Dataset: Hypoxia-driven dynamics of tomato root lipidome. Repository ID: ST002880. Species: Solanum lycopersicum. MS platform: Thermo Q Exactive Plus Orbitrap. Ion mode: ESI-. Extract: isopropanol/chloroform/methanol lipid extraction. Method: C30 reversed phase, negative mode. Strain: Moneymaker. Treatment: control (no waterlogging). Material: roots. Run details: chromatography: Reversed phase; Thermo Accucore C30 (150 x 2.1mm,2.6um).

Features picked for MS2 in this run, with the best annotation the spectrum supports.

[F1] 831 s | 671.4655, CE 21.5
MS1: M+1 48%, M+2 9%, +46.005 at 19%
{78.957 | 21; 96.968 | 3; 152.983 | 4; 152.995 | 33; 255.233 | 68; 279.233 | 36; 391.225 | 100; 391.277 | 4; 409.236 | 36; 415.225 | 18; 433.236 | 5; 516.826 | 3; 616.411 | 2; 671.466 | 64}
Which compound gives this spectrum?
[M-H]- of PA 16:0_18:2, C37H69O8P (rule-based lipid annotation).
Peak assignments: m/z 671.466 precursor | m/z 433.236 C21H38O7P- | m/z 415.225 C21H36O6P- | m/z 409.236 C19H38O7P- | m/z 391.225 C19H36O6P- | m/z 279.233 C18H31O2- | m/z 255.233 C16H31O2- | m/z 152.995 C3H6O5P-

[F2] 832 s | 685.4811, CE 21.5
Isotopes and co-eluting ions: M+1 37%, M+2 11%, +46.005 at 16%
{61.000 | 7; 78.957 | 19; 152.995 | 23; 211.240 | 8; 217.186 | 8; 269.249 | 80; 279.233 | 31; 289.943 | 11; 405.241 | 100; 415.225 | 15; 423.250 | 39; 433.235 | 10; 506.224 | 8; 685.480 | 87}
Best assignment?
PA 17:0_18:2, C38H71O8P, [M-H]-; phosphatidic acid by its class-specific fragments.
Peak assignments: m/z 685.480 precursor | m/z 433.235 C21H38O7P- | m/z 415.225 C21H36O6P- | m/z 405.241 C20H38O6P- | m/z 279.233 C18H31O2- | m/z 269.249 C17H33O2- | m/z 152.995 C3H6O5P-

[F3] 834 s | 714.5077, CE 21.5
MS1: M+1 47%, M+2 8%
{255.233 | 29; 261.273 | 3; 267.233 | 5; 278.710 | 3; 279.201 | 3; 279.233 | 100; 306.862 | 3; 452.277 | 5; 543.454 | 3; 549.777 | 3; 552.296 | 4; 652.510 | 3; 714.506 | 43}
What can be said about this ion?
C39H73NO8P-; most likely C39H74NO8P as [M-H]-. No structure assigned.
Peak assignments: m/z 714.506 precursor | m/z 452.277 C21H43NO7P- | m/z 279.233 C18H31O2- | m/z 267.233 C17H31O2- | m/z 255.233 C16H31O2-

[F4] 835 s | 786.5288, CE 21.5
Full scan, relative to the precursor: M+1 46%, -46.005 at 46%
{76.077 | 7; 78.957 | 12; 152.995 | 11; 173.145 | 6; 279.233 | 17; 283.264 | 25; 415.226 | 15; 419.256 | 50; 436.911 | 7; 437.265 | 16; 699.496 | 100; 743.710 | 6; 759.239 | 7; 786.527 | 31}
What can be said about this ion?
Level 3: PS 18:0_18:2 | C42H78NO10P | [M-H]-.
Peak assignments: m/z 786.527 precursor | m/z 699.496 C39H72O8P- (C3H5NO2 lost) | m/z 419.256 C21H40O6P- | m/z 283.264 C18H35O2- | m/z 279.233 C18H31O2- | m/z 76.077 C3H10NO-

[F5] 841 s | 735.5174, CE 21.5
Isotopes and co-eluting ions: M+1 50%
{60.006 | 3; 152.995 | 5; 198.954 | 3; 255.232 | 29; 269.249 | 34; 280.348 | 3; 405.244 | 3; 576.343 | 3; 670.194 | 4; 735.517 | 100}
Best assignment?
Fragments are those of a phosphatidylglycerol (or its isomer BMP). Mass fits PG 16:0_17:0, C39H77O10P, as [M-H]-.
Peak assignments: m/z 735.517 precursor | m/z 269.249 C17H33O2- | m/z 255.232 C16H31O2-

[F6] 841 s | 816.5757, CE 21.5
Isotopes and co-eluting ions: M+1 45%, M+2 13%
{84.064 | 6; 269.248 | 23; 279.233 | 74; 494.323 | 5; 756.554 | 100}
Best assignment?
PC 17:0_18:2, C43H82NO8P, [M+HCOO]-; phosphatidylcholine by its class-specific fragments. Chain lengths come from the fragments; sn-positions and double-bond positions are open.
Peak assignments: m/z 756.554 C42H79NO8P- (C2H4O2 lost) | m/z 494.323 C24H49NO7P- | m/z 279.233 C18H31O2- | m/z 269.248 C17H33O2-

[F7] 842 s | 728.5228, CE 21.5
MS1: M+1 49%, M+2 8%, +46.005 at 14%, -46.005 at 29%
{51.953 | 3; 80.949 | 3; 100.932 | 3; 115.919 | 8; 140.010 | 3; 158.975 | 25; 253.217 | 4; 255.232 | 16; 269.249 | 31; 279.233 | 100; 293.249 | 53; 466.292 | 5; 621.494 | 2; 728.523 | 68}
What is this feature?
Level 3: PE 35:2 | C40H76NO8P | [M-H]-.
Peak assignments: m/z 728.523 precursor | m/z 466.292 C22H45NO7P- | m/z 293.249 C19H33O2- | m/z 279.233 C18H31O2- | m/z 269.249 C17H33O2- | m/z 255.232 C16H31O2-

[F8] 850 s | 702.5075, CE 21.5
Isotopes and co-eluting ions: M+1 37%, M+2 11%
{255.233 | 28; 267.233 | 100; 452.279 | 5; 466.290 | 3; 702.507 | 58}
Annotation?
C38H73NO8P-; most likely C38H74NO8P as [M-H]-. No structure assigned.
Peak assignments: m/z 702.507 precursor | m/z 452.279 C21H43NO7P- | m/z 267.233 C17H31O2- | m/z 255.233 C16H31O2-

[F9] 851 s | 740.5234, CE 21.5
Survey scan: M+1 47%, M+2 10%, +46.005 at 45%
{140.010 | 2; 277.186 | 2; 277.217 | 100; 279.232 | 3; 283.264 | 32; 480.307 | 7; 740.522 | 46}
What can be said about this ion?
Fragments are those of a phosphatidylethanolamine. Mass fits PE 18:0_18:3, C41H76NO8P, as [M-H]-.
Peak assignments: m/z 740.522 precursor | m/z 283.264 C18H35O2- | m/z 277.217 C18H29O2-

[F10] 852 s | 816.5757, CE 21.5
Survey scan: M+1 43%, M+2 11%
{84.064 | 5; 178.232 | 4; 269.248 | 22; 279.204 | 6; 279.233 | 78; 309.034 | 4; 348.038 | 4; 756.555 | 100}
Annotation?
Fragments are those of a phosphatidylcholine. Mass fits PC 17:0_18:2, C43H82NO8P, as [M+HCOO]-.
Peak assignments: m/z 756.555 C42H79NO8P- (C2H4O2 lost) | m/z 279.233 C18H31O2- | m/z 269.248 C17H33O2-

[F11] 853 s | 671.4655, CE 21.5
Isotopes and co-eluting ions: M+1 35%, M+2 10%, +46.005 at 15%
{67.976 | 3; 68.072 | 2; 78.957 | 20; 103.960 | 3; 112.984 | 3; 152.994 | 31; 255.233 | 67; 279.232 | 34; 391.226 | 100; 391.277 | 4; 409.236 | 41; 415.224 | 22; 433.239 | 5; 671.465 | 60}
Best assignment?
Head-group and chain ions give phosphatidic acid: PA 16:0_18:2, C37H69O8P, [M-H]-.
Peak assignments: m/z 671.465 precursor | m/z 415.224 C21H36O6P- | m/z 409.236 C19H38O7P- | m/z 391.226 C19H36O6P- | m/z 279.232 C18H31O2- | m/z 255.233 C16H31O2-

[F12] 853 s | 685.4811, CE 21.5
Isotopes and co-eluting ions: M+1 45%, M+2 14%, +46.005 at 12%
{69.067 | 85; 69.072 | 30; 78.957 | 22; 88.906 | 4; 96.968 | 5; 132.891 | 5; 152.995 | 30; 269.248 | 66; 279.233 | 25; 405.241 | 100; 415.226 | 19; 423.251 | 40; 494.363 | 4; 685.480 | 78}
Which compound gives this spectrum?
[M-H]- of PA 17:0_18:2, C38H71O8P (rule-based lipid annotation). Double-bond positions are not determined.
Peak assignments: m/z 685.480 precursor | m/z 423.251 C20H40O7P- | m/z 415.226 C21H36O6P- | m/z 405.241 C20H38O6P- | m/z 279.233 C18H31O2- | m/z 269.248 C17H33O2- | m/z 69.072 C5H9-

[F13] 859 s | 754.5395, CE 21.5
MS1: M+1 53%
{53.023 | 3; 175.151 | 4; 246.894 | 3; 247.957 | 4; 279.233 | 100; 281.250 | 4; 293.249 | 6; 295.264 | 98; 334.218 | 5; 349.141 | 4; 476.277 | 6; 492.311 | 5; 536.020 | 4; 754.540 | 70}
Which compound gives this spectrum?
C42H77NO8P-; most likely C42H78NO8P as [M-H]-. No structure assigned. Class: Glycerophospholipids.
Peak assignments: m/z 754.540 precursor | m/z 476.277 C23H43NO7P- | m/z 334.218 C23H28NO- | m/z 295.264 C19H35O2- | m/z 293.249 C19H33O2- | m/z 279.233 C18H31O2-

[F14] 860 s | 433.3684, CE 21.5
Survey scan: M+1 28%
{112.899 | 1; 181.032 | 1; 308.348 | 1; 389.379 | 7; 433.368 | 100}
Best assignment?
The ion is C28H49O3-.
Peak assignments: m/z 433.368 precursor | m/z 389.379 C27H49O- (CO2 lost)

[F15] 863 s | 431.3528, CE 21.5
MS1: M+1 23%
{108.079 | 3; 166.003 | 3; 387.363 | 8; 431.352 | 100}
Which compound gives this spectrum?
The ion is C28H47O3-.
Ranked candidates for C28H48O3 [M-H]-: 0.24 CC(C)CCCC(C)C1CCC2C3CCC4CC(O)C(C(=O)O)CC4(C)C3CCC12C | 0.03 (2,3,4-triheptylphenyl) hydrogen carbonate, CCCCCCCc1ccc(OC(=O)O)c(CCCCCCC)c1CCCCCCC | 0.73 none of these
Peak assignments: m/z 431.352 precursor | m/z 387.363 C27H47O- (CO2 lost)

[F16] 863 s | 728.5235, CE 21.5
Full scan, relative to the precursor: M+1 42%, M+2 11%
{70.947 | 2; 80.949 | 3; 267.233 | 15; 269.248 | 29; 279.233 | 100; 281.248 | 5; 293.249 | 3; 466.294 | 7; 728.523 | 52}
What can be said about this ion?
Lipid: PE 17:0_18:2 (C40H76NO8P, [M-H]-). Double-bond positions are not determined.
Peak assignments: m/z 728.523 precursor | m/z 466.294 C22H45NO7P- | m/z 281.248 C18H33O2- | m/z 279.233 C18H31O2- | m/z 269.248 C17H33O2- | m/z 267.233 C17H31O2-

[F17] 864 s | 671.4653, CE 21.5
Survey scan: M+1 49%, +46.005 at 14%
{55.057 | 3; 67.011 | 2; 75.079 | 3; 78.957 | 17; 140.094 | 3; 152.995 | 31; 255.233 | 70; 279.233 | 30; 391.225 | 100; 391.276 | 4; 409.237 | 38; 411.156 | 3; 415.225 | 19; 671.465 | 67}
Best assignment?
phosphatidic acid; PA 16:0_18:2; C37H69O8P; [M-H]-.
Peak assignments: m/z 671.465 precursor | m/z 415.225 C21H36O6P- | m/z 409.237 C19H38O7P- | m/z 391.225 C19H36O6P- | m/z 279.233 C18H31O2- | m/z 255.233 C16H31O2-

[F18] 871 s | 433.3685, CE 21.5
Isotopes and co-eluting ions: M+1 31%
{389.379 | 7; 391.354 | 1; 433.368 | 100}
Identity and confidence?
C28H49O3-; most likely C28H50O3 as [M-H]-. No structure assigned. Class: Pyrans.
Ranked candidates for C28H50O3 [M-H]-: 0.49 4-hydroxy-6-tricosylpyran-2-one, CCCCCCCCCCCCCCCCCCCCCCCc1cc(O)cc(=O)o1 | 0.51 none of these
Peak assignments: m/z 433.368 precursor | m/z 389.379 C27H49O- (CO2 lost)

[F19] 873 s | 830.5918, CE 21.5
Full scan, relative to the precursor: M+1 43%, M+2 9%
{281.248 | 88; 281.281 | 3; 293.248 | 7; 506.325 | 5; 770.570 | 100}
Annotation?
[M+HCOO]- of PC 18:1_18:1, C44H84NO8P (rule-based lipid annotation).
Peak assignments: m/z 770.570 C43H81NO8P- (C2H4O2 lost) | m/z 506.325 C25H49NO7P- | m/z 293.248 C19H33O2- | m/z 281.248 C18H33O2-

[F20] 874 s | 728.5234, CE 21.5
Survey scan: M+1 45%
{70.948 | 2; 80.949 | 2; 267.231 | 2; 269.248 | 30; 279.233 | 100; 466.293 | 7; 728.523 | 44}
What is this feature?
Lipid: PE 17:0_18:2 (C40H76NO8P, [M-H]-).
Peak assignments: m/z 728.523 precursor | m/z 466.293 C22H45NO7P- | m/z 279.233 C18H31O2- | m/z 269.248 C17H33O2-
